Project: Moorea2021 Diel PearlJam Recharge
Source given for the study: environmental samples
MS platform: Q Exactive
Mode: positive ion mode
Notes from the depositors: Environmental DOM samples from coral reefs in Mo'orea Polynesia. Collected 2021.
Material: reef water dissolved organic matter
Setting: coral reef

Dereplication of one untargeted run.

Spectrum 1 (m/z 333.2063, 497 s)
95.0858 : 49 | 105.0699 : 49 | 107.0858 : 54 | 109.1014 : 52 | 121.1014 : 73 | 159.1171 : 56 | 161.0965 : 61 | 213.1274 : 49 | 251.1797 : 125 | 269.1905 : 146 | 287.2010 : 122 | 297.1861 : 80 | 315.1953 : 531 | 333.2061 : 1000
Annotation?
Composition C20H29O4+; not identified further. (p = 1.00).
Fragment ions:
95.0858 = C7H11+
105.0699 = C8H9+
107.0858 = C8H11+
109.1014 = C8H13+
121.1014 = C9H13+
159.1171 = C12H15+ loss of C8H14O4
161.0965 = C11H13O+ loss of C9H16O3
213.1274 = C15H17O+ loss of C5H12O3
251.1797 = C19H23+ loss of CH6O4
269.1905 = C19H25O+ loss of CH2O2 + H2O
287.2010 = C19H27O2+ loss of CH2O2
297.1861 = C20H25O2+ loss of 2 H2O
315.1953 = C20H27O3+ loss of H2O
333.2061 = C20H29O4+ (precursor)

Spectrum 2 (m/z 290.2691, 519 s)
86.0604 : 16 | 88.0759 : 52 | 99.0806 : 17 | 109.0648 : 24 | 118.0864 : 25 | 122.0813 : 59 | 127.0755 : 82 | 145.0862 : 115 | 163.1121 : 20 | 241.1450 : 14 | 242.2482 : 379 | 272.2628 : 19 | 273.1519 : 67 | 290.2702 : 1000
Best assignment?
Composition C16H36NO3+; not identified further. (p = 0.97).
Chance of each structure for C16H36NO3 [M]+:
0.30 dodecyl-hydroxy-bis(2-hydroxyethyl)azanium, CCCCCCCCCCCC[N+](O)(CCO)CCO
0.70 something else
Fragment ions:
86.0604 = C4H8NO+
88.0759 = C4H10NO+
99.0806 = C6H11O+ loss of C10H25NO2
109.0648 = C7H9O+ loss of C9H27NO2
118.0864 = C5H12NO2+ loss of C11H24O
122.0813 = C4H12NO3+ loss of C12H24
127.0755 = C7H11O2+ loss of C9H25NO
145.0862 = C7H13O3+ loss of C9H23N
242.2482 = C15H32NO+ loss of CH4O2
290.2702 = C16H36NO3+ (precursor)

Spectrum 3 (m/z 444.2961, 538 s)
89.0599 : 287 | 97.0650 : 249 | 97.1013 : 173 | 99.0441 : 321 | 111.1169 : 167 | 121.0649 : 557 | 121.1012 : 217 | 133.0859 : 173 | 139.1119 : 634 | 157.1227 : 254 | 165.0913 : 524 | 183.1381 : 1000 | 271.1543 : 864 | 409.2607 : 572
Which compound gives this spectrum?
Likely formula C23H38O7 ([M+NH4]+, ion C23H42NO7+). (p = 0.98).
Fragment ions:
89.0599 = C4H9O2+
97.0650 = C6H9O+
97.1013 = C7H13+
99.0441 = C5H7O2+
111.1169 = C8H15+
121.0649 = C8H9O+
121.1012 = C9H13+
133.0859 = C6H13O3+
139.1119 = C9H15O+
157.1227 = C9H17O2+
165.0913 = C10H13O2+
183.1381 = C11H19O2+
271.1543 = C14H23O5+ loss of C9H19NO2

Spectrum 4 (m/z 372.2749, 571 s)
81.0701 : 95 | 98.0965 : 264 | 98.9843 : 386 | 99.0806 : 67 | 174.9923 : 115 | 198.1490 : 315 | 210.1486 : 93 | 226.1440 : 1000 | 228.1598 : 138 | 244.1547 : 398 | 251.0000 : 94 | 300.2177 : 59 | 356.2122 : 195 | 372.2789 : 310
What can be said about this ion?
Composition C20H38NO5+; not identified further. (p = 0.99).
Fragment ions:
81.0701 = C6H9+
98.0965 = C6H12N+
99.0806 = C6H11O+
198.1490 = C11H20NO2+ loss of C9H18O3
210.1486 = C12H20NO2+ loss of C8H18O3
226.1440 = C12H20NO3+ loss of C8H18O2
228.1598 = C12H22NO3+ loss of C8H16O2
244.1547 = C12H22NO4+ loss of C8H16O
300.2177 = C16H30NO4+ loss of C4H8O
372.2789 = C20H38NO5+ (precursor)

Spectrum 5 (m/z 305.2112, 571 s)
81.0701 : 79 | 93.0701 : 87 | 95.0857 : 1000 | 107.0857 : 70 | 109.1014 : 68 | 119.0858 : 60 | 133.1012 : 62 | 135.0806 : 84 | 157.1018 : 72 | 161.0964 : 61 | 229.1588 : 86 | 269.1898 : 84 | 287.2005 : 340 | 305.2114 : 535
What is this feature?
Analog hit: 1,7,7-Trimethyl-1,2,3,3a,5a,6,7,8-Octahydrocyclopenta[c]pentalene-4-Carboxylic Acid | CC1CCC2C(C(=O)O)=CC3CC(C)(C)CC132 | [M+H]+ | delta +70.0419 | +C4H6O. So [M+H]+ of C19H28O3. The formula is firmer than the structure.
Fragment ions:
81.0701 = C6H9+
93.0701 = C7H9+
95.0857 = C7H11+
107.0857 = C8H11+ loss of C11H18O3
109.1014 = C8H13+ loss of C11H16O3
119.0858 = C9H11+ loss of C10H18O3
133.1012 = C10H13+ loss of C9H16O3
135.0806 = C9H11O+ loss of C10H18O2
157.1018 = C12H13+ loss of C7H16O3
161.0964 = C11H13O+ loss of C8H16O2
229.1588 = C16H21O+ loss of C3H8O2
269.1898 = C19H25O+ loss of 2 H2O
287.2005 = C19H27O2+ loss of H2O
305.2114 = C19H29O3+ (precursor)

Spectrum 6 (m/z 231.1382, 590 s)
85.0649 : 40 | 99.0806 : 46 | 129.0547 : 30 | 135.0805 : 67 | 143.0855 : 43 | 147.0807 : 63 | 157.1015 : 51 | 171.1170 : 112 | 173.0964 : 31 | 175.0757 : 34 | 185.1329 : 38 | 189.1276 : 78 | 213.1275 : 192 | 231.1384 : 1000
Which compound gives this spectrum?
Composition C15H19O2+; not identified further. (p = 0.99).
Fragment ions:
85.0649 = C5H9O+ loss of C10H10O
99.0806 = C6H11O+ loss of C9H8O
135.0805 = C9H11O+ loss of C6H8O
143.0855 = C11H11+ loss of C4H8O2
147.0807 = C10H11O+ loss of C5H8O
157.1015 = C12H13+ loss of C3H6O2
171.1170 = C13H15+ loss of C2H4O2
173.0964 = C12H13O+ loss of C3H6O
175.0757 = C11H11O2+ loss of C4H8
185.1329 = C14H17+ loss of CH2O2
189.1276 = C13H17O+ loss of C2H2O
213.1275 = C15H17O+ loss of H2O
231.1384 = C15H19O2+ (precursor)

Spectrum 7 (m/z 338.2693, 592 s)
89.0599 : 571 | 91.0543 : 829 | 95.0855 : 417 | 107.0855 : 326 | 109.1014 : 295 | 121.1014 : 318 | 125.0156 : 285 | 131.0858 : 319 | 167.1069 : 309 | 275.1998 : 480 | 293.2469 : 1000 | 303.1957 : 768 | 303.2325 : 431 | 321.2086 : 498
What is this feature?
Composition C20H36NO3+; not identified further. (p = 1.00).
Fragment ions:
91.0543 = C7H7+
95.0855 = C7H11+
107.0855 = C8H11+
109.1014 = C8H13+
121.1014 = C9H13+
131.0858 = C10H11+
167.1069 = C10H15O2+ loss of C10H21NO
275.1998 = C18H27O2+ loss of C2H9NO
293.2469 = C19H33O2+ loss of CH3NO
303.2325 = C20H31O2+ loss of H2O + NH3

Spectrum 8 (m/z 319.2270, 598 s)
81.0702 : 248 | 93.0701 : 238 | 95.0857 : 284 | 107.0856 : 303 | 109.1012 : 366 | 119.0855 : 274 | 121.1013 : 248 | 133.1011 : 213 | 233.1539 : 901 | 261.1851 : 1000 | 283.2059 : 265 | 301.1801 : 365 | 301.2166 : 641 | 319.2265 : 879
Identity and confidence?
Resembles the [M+H-H2O]+ spectrum of Androsterone (CC12CCC3C(CCC4CC(O)CCC43C)C1CCC2=O, m/z 273.2213); the precursor differs by +CH2O2. That gives C20H31O3+. Treat the relationship as a lead only.
Fragment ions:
81.0702 = C6H9+
93.0701 = C7H9+
95.0857 = C7H11+
107.0856 = C8H11+
109.1012 = C8H13+
119.0855 = C9H11+
121.1013 = C9H13+ loss of C11H18O3
133.1011 = C10H13+ loss of C10H18O3
233.1539 = C15H21O2+ loss of C5H10O
261.1851 = C17H25O2+ loss of C3H6O
301.2166 = C20H29O2+ loss of H2O
319.2265 = C20H31O3+ (precursor)

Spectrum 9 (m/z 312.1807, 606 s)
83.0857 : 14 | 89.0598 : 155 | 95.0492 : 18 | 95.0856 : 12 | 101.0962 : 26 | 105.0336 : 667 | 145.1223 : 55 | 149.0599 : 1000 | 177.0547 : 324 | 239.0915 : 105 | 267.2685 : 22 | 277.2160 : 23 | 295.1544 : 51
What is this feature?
Composition C16H26NO5+; not identified further. Likely class: Benzene and substituted derivatives. (p = 1.00).
Fragment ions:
89.0598 = C4H9O2+
105.0336 = C7H5O+
145.1223 = C8H17O2+ loss of C8H9NO3
149.0599 = C9H9O2+ loss of C7H17NO3
239.0915 = C12H15O5+ loss of C4H11N
295.1544 = C16H23O5+ loss of NH3

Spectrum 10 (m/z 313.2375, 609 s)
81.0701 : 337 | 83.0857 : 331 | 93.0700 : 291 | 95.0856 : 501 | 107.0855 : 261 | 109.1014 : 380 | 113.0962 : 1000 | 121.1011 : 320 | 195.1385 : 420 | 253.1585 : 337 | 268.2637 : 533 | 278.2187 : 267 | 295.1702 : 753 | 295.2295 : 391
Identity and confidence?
Composition C18H33O4+; not identified further. (p = 0.98).
Fragment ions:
81.0701 = C6H9+
83.0857 = C6H11+
93.0700 = C7H9+
95.0856 = C7H11+
107.0855 = C8H11+
109.1014 = C8H13+
113.0962 = C7H13O+
121.1011 = C9H13+ loss of C9H20O4
195.1385 = C12H19O2+ loss of C6H14O2

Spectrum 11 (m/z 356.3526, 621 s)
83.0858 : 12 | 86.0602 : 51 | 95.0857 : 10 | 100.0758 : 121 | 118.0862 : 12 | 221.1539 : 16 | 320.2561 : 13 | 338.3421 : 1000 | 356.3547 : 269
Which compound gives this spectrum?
Likely formula C22H45NO2 ([M+H]+, ion C22H46NO2+). (p = 0.99).
Fragment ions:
86.0602 = C4H8NO+
100.0758 = C5H10NO+
338.3421 = C22H44NO+ loss of H2O
356.3547 = C22H46NO2+ (precursor)

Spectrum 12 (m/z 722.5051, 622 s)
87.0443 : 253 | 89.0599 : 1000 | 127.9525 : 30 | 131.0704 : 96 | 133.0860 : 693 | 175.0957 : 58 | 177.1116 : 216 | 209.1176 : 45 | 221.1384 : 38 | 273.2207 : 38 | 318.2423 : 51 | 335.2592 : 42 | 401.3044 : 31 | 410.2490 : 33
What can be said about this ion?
Likely formula C37H68O12 ([M+NH4]+, ion C37H72NO12+). (p = 0.76).
Chance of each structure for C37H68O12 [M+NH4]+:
0.50 CCCCCCCCCc1ccc(OCCOCCOCCOCCOCCOCCOCCOCCOCCOCCOCCO)cc1
0.50 something else
Fragment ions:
87.0443 = C4H7O2+
89.0599 = C4H9O2+
131.0704 = C6H11O3+
133.0860 = C6H13O3+
175.0957 = C8H15O4+
177.1116 = C8H17O4+
209.1176 = C12H17O3+
318.2423 = C20H32NO2+
335.2592 = C21H35O3+

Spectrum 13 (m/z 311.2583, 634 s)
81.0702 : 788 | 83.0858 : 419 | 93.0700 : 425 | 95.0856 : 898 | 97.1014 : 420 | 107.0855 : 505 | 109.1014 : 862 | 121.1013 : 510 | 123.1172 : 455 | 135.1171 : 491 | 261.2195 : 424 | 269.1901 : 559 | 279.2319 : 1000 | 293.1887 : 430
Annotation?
Composition C19H35O3+; not identified further. (p = 1.00).
Fragment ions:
81.0702 = C6H9+
83.0858 = C6H11+
93.0700 = C7H9+
95.0856 = C7H11+
97.1014 = C7H13+
107.0855 = C8H11+
109.1014 = C8H13+
121.1013 = C9H13+ loss of C10H22O3
123.1172 = C9H15+ loss of C10H20O3
135.1171 = C10H15+ loss of C9H20O3
279.2319 = C18H31O2+ loss of CH4O

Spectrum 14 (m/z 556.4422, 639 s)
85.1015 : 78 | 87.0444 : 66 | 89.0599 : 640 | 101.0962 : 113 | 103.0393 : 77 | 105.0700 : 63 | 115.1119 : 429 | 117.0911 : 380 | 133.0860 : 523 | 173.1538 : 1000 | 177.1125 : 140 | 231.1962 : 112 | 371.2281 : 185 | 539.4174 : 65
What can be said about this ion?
Likely formula C28H58O9 ([M+NH4]+, ion C28H62NO9+). Likely class: Organooxygen compounds. (p = 0.99).
Fragment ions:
85.1015 = C6H13+
87.0444 = C4H7O2+
89.0599 = C4H9O2+
101.0962 = C6H13O+
103.0393 = C4H7O3+
105.0700 = C8H9+
115.1119 = C7H15O+
117.0911 = C6H13O2+
133.0860 = C6H13O3+
173.1538 = C10H21O2+
177.1125 = C8H17O4+
231.1962 = C13H27O3+
371.2281 = C16H35O9+ loss of C12H27N
539.4174 = C28H59O9+ loss of NH3

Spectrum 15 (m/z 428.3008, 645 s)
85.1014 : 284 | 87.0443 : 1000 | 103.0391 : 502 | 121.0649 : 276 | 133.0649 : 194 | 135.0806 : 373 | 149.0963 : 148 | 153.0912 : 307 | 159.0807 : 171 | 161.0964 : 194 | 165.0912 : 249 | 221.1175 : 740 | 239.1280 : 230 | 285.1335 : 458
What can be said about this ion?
Composition C23H42NO6+; not identified further. (p = 0.98).
Fragment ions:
85.1014 = C6H13+
87.0443 = C4H7O2+
103.0391 = C4H7O3+
121.0649 = C8H9O+
133.0649 = C9H9O+
135.0806 = C9H11O+
149.0963 = C10H13O+
153.0912 = C9H13O2+
159.0807 = C11H11O+
161.0964 = C11H13O+
165.0912 = C10H13O2+
221.1175 = C13H17O3+
239.1280 = C13H19O4+ loss of C10H23NO2
285.1335 = C14H21O6+ loss of C9H21N

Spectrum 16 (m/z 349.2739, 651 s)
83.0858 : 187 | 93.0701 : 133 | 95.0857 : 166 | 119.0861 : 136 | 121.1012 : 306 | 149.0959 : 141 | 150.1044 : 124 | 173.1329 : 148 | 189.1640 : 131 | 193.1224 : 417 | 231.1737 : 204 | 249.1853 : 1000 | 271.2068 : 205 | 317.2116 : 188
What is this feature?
Composition C22H37O3+; not identified further. (p = 0.96).
Fragment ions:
83.0858 = C6H11+
93.0701 = C7H9+
95.0857 = C7H11+
119.0861 = C9H11+
121.1012 = C9H13+
149.0959 = C10H13O+
150.1044 = C10H14O+•
173.1329 = C13H17+ loss of C9H20O3
189.1640 = C14H21+ loss of C8H16O3
193.1224 = C12H17O2+ loss of C10H20O
231.1737 = C16H23O+ loss of C6H14O2
249.1853 = C16H25O2+ loss of C6H12O
271.2068 = C19H27O+ loss of C3H10O2

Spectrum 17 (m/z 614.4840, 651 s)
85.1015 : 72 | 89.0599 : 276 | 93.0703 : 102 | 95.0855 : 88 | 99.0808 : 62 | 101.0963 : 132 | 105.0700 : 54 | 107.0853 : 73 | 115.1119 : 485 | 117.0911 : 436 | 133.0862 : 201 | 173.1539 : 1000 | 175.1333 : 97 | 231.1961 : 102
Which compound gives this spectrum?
Likely formula C31H64O10 ([M+NH4]+, ion C31H68NO10+). Likely class: Organooxygen compounds. (p = 0.93).
Chance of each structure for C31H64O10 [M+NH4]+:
0.43 CCCCOCC(C)OCC(C)OCC(C)OCC(C)OCC(C)OCC(C)OCC(C)OCC(C)OCC(C)O
0.14 CCCCOC(C)COC(C)COC(C)COC(C)COC(C)COC(C)COC(C)COC(C)COC(C)CO
0.43 something else
Fragment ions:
85.1015 = C6H13+
89.0599 = C4H9O2+
93.0703 = C7H9+
95.0855 = C7H11+
99.0808 = C6H11O+
101.0963 = C6H13O+
105.0700 = C8H9+
107.0853 = C8H11+
115.1119 = C7H15O+
117.0911 = C6H13O2+
133.0862 = C6H13O3+
173.1539 = C10H21O2+
175.1333 = C9H19O3+
231.1961 = C13H27O3+

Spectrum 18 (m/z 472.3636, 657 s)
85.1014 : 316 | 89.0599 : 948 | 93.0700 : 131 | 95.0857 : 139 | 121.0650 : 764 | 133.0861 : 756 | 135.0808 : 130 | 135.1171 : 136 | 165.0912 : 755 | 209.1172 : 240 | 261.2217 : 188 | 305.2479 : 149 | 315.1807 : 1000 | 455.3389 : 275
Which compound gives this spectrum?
Composition C26H50NO6+; not identified further. Likely class: Benzene and substituted derivatives. (p = 1.00).
Fragment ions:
85.1014 = C6H13+
93.0700 = C7H9+
95.0857 = C7H11+
121.0650 = C8H9O+
135.0808 = C9H11O+
135.1171 = C10H15+
165.0912 = C10H13O2+
209.1172 = C12H17O3+
315.1807 = C16H27O6+ loss of C10H23N
455.3389 = C26H47O6+ loss of NH3

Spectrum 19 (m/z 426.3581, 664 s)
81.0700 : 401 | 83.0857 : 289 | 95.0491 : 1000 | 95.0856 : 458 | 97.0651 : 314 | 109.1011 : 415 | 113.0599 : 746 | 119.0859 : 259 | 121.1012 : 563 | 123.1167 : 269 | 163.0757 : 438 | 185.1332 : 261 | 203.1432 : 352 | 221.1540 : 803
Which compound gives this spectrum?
Composition C25H48NO4+; not identified further. (p = 0.94).
Fragment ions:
81.0700 = C6H9+
83.0857 = C6H11+
95.0491 = C6H7O+
95.0856 = C7H11+
97.0651 = C6H9O+
109.1011 = C8H13+
113.0599 = C6H9O2+
119.0859 = C9H11+
121.1012 = C9H13+
123.1167 = C9H15+
163.0757 = C10H11O2+
185.1332 = C14H17+
203.1432 = C14H19O+
221.1540 = C14H21O2+

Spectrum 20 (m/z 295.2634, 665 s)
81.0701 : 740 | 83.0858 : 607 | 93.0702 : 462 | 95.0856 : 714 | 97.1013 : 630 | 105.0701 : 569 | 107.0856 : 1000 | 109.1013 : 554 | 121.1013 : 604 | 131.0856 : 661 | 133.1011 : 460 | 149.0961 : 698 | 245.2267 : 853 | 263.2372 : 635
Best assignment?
Composition C19H35O2+; not identified further. Likely class: Fatty Acyls. (p = 1.00).
Fragment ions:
81.0701 = C6H9+
83.0858 = C6H11+
93.0702 = C7H9+
95.0856 = C7H11+
97.1013 = C7H13+ loss of C12H22O2
105.0701 = C8H9+ loss of C11H26O2
107.0856 = C8H11+ loss of C11H24O2
109.1013 = C8H13+ loss of C11H22O2
121.1013 = C9H13+ loss of C10H22O2
131.0856 = C10H11+ loss of C9H24O2
133.1011 = C10H13+ loss of C9H22O2
149.0961 = C10H13O+ loss of C9H22O
245.2267 = C18H29+ loss of CH6O2
263.2372 = C18H31O+ loss of CH4O

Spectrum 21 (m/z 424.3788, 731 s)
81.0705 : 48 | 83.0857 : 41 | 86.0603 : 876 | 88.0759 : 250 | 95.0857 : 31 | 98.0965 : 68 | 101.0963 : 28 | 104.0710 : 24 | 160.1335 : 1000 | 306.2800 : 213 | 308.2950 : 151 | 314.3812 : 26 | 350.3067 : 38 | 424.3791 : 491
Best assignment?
Likely formula C26H49NO3 ([M+H]+, ion C26H50NO3+). (p = 0.73).
Fragment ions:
81.0705 = C6H9+
83.0857 = C6H11+
86.0603 = C4H8NO+
88.0759 = C4H10NO+
98.0965 = C6H12N+
160.1335 = C8H18NO2+
306.2800 = C20H36NO+ loss of C6H14O2
308.2950 = C20H38NO+ loss of C6H12O2
424.3791 = C26H50NO3+ (precursor)

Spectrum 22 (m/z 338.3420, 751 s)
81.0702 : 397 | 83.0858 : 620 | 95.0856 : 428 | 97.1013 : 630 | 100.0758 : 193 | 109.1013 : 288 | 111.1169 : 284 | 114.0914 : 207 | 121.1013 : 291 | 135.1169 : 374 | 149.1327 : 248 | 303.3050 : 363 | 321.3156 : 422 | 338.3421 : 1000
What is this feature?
Composition C22H44NO+; not identified further. Likely class: Fatty Acyls. Possibly formed in the source. (p = 1.00).
Fragment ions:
81.0702 = C6H9+
83.0858 = C6H11+
95.0856 = C7H11+
97.1013 = C7H13+
100.0758 = C5H10NO+
109.1013 = C8H13+
111.1169 = C8H15+
114.0914 = C6H12NO+
121.1013 = C9H13+
135.1169 = C10H15+
149.1327 = C11H17+ loss of C11H27NO
303.3050 = C22H39+ loss of H2O + NH3
321.3156 = C22H41O+ loss of NH3
338.3421 = C22H44NO+ (precursor)

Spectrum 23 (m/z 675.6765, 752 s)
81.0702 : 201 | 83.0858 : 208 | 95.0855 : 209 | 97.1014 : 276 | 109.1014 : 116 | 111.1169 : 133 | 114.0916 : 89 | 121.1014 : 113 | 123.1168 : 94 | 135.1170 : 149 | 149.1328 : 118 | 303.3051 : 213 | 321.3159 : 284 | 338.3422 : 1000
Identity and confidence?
Composition C44H87N2O2+; not identified further. Likely class: Fatty Acyls. (p = 0.99).
Fragment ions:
81.0702 = C6H9+
83.0858 = C6H11+
95.0855 = C7H11+
97.1014 = C7H13+
109.1014 = C8H13+
111.1169 = C8H15+
114.0916 = C6H12NO+
121.1014 = C9H13+
123.1168 = C9H15+
135.1170 = C10H15+
149.1328 = C11H17+
303.3051 = C22H39+
321.3159 = C22H41O+
338.3422 = C22H44NO+

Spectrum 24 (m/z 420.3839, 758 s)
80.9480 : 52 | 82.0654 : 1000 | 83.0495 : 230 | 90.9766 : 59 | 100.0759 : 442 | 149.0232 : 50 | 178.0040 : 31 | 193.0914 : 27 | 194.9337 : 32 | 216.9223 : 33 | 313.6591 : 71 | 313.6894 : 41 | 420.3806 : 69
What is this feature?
Composition C27H50NO2+; not identified further. (p = 0.94).
Fragment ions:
82.0654 = C5H8N+
83.0495 = C5H7O+
100.0759 = C5H10NO+
420.3806 = C27H50NO2+ (precursor)
